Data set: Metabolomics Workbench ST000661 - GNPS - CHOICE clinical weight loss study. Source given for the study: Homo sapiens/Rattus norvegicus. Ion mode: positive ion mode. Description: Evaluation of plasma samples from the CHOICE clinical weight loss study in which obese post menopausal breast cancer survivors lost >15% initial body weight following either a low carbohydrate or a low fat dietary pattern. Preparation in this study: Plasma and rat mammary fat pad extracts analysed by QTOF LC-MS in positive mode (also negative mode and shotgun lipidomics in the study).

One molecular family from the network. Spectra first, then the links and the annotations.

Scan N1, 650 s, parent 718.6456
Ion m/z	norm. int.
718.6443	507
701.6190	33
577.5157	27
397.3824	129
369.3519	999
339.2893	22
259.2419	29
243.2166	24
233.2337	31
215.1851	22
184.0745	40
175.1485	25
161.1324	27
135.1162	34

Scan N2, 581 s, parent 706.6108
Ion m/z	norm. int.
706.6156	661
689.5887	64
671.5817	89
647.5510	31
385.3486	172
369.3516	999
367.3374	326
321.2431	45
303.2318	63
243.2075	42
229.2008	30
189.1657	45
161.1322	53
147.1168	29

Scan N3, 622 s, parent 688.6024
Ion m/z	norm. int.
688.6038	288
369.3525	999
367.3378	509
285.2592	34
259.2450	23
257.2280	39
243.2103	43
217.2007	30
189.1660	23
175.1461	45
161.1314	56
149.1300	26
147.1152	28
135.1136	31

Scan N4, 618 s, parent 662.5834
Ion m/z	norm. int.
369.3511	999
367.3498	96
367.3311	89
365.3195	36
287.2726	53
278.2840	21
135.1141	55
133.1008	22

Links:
N1 vs N3: delta m/z 30.0433, +C2H6
N1 vs N4: delta m/z 56.0623, +C4H8
N2 vs N3: delta m/z 18.0085, +H2O

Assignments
N1: CE 22:4, C49H80O2, [M+NH4]+; cholesteryl ester by its class-specific fragments.
N3: Level 3: CE 20:5 | C47H74O2 | [M+NH4]+.
N4: Level 3: CE 18:4 | C45H72O2 | [M+NH4]+.
N2: [M+NH4]+ of CE 20:4;O, C47H76O3. (p = 0.96)
